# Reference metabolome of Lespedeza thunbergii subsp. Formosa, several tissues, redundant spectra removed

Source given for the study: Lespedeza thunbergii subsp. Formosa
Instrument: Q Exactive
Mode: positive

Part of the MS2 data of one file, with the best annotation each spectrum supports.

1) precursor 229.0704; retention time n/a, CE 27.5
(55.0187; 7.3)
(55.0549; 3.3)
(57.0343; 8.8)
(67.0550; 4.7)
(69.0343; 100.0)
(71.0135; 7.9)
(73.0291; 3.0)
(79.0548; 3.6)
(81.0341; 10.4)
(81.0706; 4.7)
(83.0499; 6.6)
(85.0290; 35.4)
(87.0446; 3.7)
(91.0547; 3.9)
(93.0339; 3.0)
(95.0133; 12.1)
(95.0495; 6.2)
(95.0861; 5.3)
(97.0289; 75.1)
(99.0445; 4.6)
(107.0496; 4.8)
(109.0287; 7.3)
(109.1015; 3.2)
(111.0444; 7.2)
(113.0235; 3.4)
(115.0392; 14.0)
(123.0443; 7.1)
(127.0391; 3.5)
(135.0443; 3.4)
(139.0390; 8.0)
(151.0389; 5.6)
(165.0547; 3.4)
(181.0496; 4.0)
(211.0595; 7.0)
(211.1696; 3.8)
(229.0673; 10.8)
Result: Composition C10H13O6+; not identified further. Confidence 0.99.
Assigned peaks: 55.0187: C3H3O+ loss of C7H10O5; 57.0343: C3H5O+ loss of C7H8O5; 67.0550: C5H7+ loss of C5H6O6; 69.0343: C4H5O+ loss of C6H8O5; 71.0135: C3H3O2+ loss of C7H10O4; 81.0341: C5H5O+ loss of C5H8O5; 81.0706: C6H9+ loss of C4H4O6; 83.0499: C5H7O+ loss of C5H6O5; 85.0290: C4H5O2+ loss of C6H8O4; 95.0133: C5H3O2+ loss of C5H10O4; 95.0495: C6H7O+ loss of C4H6O5; 95.0861: C7H11+ loss of C3H2O6; 97.0289: C5H5O2+ loss of C5H8O4; 99.0445: C5H7O2+ loss of C5H6O4; 107.0496: C7H7O+ loss of C3H6O5; 109.0287: C6H5O2+ loss of C4H8O4; 111.0444: C6H7O2+ loss of C4H6O4; 115.0392: C5H7O3+ loss of C5H6O3; 123.0443: C7H7O2+ loss of C3H6O4; 139.0390: C7H7O3+ loss of C3H6O3; 151.0389: C8H7O3+ loss of C2H6O3; 181.0496: C9H9O4+ loss of CH4O2; 211.0595: C10H11O5+ loss of H2O

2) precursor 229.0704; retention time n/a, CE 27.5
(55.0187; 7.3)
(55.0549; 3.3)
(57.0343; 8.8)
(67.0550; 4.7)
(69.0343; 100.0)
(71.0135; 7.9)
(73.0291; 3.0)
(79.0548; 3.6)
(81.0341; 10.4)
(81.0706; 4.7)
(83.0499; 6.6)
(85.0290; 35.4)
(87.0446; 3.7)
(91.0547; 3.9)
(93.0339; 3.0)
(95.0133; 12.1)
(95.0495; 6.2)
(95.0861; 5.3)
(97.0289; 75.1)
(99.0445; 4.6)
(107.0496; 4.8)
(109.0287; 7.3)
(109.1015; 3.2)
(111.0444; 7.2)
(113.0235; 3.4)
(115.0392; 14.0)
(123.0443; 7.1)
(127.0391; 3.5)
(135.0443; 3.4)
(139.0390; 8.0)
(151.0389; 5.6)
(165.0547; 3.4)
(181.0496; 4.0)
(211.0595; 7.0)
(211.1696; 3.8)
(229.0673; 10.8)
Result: Composition C10H13O6+; not identified further. Confidence 0.99.
Assigned peaks: 55.0187: C3H3O+ loss of C7H10O5; 57.0343: C3H5O+ loss of C7H8O5; 67.0550: C5H7+ loss of C5H6O6; 69.0343: C4H5O+ loss of C6H8O5; 71.0135: C3H3O2+ loss of C7H10O4; 81.0341: C5H5O+ loss of C5H8O5; 81.0706: C6H9+ loss of C4H4O6; 83.0499: C5H7O+ loss of C5H6O5; 85.0290: C4H5O2+ loss of C6H8O4; 95.0133: C5H3O2+ loss of C5H10O4; 95.0495: C6H7O+ loss of C4H6O5; 95.0861: C7H11+ loss of C3H2O6; 97.0289: C5H5O2+ loss of C5H8O4; 99.0445: C5H7O2+ loss of C5H6O4; 107.0496: C7H7O+ loss of C3H6O5; 109.0287: C6H5O2+ loss of C4H8O4; 111.0444: C6H7O2+ loss of C4H6O4; 115.0392: C5H7O3+ loss of C5H6O3; 123.0443: C7H7O2+ loss of C3H6O4; 139.0390: C7H7O3+ loss of C3H6O3; 151.0389: C8H7O3+ loss of C2H6O3; 181.0496: C9H9O4+ loss of CH4O2; 211.0595: C10H11O5+ loss of H2O

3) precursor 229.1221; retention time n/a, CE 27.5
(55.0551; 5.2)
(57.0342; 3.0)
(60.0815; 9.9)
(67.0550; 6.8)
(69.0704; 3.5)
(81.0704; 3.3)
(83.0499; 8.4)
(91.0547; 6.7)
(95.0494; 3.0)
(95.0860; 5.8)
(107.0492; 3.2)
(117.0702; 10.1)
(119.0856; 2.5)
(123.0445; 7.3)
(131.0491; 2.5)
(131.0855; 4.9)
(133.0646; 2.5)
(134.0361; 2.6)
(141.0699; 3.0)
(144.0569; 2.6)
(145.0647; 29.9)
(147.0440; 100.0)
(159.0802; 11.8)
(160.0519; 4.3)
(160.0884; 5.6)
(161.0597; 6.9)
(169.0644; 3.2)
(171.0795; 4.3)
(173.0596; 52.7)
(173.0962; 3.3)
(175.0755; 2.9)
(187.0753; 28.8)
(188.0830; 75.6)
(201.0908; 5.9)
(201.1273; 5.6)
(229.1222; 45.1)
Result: Composition C15H17O2+; not identified further. Confidence 0.99.
Assigned peaks: 55.0551: C4H7+ loss of C11H10O2; 67.0550: C5H7+ loss of C10H10O2; 83.0499: C5H7O+ loss of C10H10O; 91.0547: C7H7+ loss of C8H10O2; 95.0860: C7H11+ loss of C8H6O2; 117.0702: C9H9+ loss of C6H8O2; 123.0445: C7H7O2+ loss of C8H10; 131.0855: C10H11+ loss of C5H6O2; 145.0647: C10H9O+ loss of C5H8O; 147.0440: C9H7O2+ loss of C6H10; 159.0802: C11H11O+ loss of C4H6O; 161.0597: C10H9O2+ loss of C5H8; 173.0596: C11H9O2+ loss of C4H8; 187.0753: C12H11O2+ loss of C3H6; 188.0830: C12H12O2+•; 201.0908: C13H13O2+ loss of C2H4; 201.1273: C14H17O+ loss of CO; 229.1222: C15H17O2+ precursor
